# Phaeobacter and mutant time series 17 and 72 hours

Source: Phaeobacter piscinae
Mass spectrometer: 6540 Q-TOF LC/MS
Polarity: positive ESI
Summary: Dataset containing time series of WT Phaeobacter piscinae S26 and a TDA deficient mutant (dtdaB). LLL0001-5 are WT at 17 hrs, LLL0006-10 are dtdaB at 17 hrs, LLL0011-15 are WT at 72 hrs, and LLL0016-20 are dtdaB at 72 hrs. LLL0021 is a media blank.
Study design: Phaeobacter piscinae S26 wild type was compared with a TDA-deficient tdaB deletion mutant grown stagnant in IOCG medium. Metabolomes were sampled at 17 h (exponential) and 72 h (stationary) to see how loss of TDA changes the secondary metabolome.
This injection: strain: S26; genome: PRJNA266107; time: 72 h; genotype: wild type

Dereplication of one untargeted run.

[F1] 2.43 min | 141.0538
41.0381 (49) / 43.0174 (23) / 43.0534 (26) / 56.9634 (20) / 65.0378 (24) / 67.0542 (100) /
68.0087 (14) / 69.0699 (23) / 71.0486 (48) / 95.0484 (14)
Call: The ion is C7H9O3+.
Annotated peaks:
  41.0381 = C3H5+
  43.0174 = C2H3O+
  43.0534 = C3H7+
  65.0378 = C5H5+
  67.0542 = C5H7+
  69.0699 = C5H9+
  71.0486 = C4H7O+
  95.0484 = C6H7O+

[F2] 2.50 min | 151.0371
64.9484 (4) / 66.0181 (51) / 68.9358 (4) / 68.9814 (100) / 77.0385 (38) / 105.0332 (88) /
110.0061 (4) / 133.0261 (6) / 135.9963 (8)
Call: No confident match or formula.

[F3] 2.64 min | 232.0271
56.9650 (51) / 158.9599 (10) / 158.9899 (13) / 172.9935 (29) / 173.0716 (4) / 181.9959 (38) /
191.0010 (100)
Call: No confident match or formula.

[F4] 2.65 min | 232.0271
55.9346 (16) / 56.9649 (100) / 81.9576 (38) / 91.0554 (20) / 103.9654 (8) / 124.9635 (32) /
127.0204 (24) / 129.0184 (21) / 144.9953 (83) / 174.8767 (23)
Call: Unassigned.

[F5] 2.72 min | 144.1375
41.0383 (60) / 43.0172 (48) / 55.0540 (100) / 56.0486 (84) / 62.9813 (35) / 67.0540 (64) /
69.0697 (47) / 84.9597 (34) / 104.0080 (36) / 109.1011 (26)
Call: Likely formula C8H17NO ([M+H]+, ion C8H18NO+).
Candidates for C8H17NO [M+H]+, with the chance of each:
  8-aminooctanal, NCCCCCCCC=O (4%)
  2-aminooct-4-en-1-ol, CCCC=CCC(N)CO (3%)
  Pseudoconhydrine, CCCC1CCC(O)CN1 (3%)
  other (90%)
Annotated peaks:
  41.0383 = C3H5+
  43.0172 = C2H3O+
  55.0540 = C4H7+
  56.0486 = C3H6N+
  67.0540 = C5H7+
  69.0697 = C5H9+
  109.1011 = C8H13+

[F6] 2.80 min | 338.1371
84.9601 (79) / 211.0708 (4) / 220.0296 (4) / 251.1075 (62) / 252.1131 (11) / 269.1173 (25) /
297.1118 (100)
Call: Unassigned.

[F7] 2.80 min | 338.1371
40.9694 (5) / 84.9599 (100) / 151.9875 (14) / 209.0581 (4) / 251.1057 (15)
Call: Not annotated.

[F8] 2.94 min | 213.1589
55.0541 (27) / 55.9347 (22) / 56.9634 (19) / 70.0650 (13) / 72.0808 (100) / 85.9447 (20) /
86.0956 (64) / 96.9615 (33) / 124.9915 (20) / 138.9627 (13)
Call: The ion is C11H21N2O2+. Class: Carboxylic acids and derivatives.
Annotated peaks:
  55.0541 = C4H7+
  70.0650 = C4H8N+
  72.0808 = C4H10N+
  86.0956 = C5H12N+

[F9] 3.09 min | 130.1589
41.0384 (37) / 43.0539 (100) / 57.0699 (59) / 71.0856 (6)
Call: The ion is C8H20N+. Class: Organonitrogen compounds.
Annotated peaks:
  41.0384 = C3H5+
  43.0539 = C3H7+
  57.0699 = C4H9+
  71.0856 = C5H11+

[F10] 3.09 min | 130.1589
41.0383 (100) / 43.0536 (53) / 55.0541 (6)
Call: The ion is C8H20N+. Class: Organonitrogen compounds.
Annotated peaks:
  41.0383 = C3H5+
  43.0536 = C3H7+
  55.0541 = C4H7+

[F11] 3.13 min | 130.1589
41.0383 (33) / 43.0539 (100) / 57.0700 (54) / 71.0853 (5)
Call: The ion is C8H20N+. Class: Organonitrogen compounds.
Annotated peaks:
  41.0383 = C3H5+
  43.0539 = C3H7+
  57.0700 = C4H9+
  71.0853 = C5H11+

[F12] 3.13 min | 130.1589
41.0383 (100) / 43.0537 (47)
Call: The ion is C8H20N+. Class: Organonitrogen compounds.
Annotated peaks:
  41.0383 = C3H5+
  43.0537 = C3H7+

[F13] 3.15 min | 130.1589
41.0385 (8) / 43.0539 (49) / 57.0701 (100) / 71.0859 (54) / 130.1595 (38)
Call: The ion is C8H20N+. Class: Organonitrogen compounds.
Annotated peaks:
  41.0385 = C3H5+
  43.0539 = C3H7+
  57.0701 = C4H9+
  71.0859 = C5H11+
  130.1595 = C8H20N+ precursor

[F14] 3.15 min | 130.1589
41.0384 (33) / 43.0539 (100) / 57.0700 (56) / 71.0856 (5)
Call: The ion is C8H20N+. Class: Organonitrogen compounds.
Annotated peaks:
  41.0384 = C3H5+
  43.0539 = C3H7+
  57.0700 = C4H9+
  71.0856 = C5H11+

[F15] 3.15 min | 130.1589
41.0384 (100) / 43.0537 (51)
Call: The ion is C8H20N+. Class: Organonitrogen compounds.
Annotated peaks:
  41.0384 = C3H5+
  43.0537 = C3H7+

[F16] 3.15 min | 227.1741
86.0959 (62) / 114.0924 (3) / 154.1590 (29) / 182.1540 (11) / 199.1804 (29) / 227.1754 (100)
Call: The ion is C12H23N2O2+. Class: Carboxylic acids and derivatives.
Annotated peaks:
  86.0959 = C5H12N+
  154.1590 = C10H20N+
  182.1540 = C11H20NO+
  199.1804 = C11H23N2O+
  227.1754 = C12H23N2O2+ precursor

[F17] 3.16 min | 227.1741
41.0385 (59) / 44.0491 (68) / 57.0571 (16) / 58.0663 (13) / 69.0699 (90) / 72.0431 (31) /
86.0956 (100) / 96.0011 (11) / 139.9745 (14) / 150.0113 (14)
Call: Likely formula C12H22N2O2 ([M+H]+, ion C12H23N2O2+). Class: Carboxylic acids and derivatives.
Candidates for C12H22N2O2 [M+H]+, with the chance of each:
  Cyclo(L-leucyl-leucyl), CC(C)CC1NC(=O)C(CC(C)C)NC1=O (15%)
  Cyclo-(Leu-Ile), CCC(C)C1N=C(O)C(CC(C)C)N=C1O (10%)
  other (75%)
Annotated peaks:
  41.0385 = C3H5+
  44.0491 = C2H6N+
  69.0699 = C5H9+
  86.0956 = C5H12N+

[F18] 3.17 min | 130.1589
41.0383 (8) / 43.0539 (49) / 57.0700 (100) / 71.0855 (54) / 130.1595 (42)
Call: The ion is C8H20N+. Class: Organonitrogen compounds.
Annotated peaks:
  41.0383 = C3H5+
  43.0539 = C3H7+
  57.0700 = C4H9+
  71.0855 = C5H11+
  130.1595 = C8H20N+ precursor

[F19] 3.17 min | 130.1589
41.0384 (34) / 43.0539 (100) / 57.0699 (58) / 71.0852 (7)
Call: The ion is C8H20N+. Class: Organonitrogen compounds.
Annotated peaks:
  41.0384 = C3H5+
  43.0539 = C3H7+
  57.0699 = C4H9+
  71.0852 = C5H11+

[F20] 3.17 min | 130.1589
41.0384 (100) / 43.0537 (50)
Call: The ion is C8H20N+. Class: Organonitrogen compounds.
Annotated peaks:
  41.0384 = C3H5+
  43.0537 = C3H7+
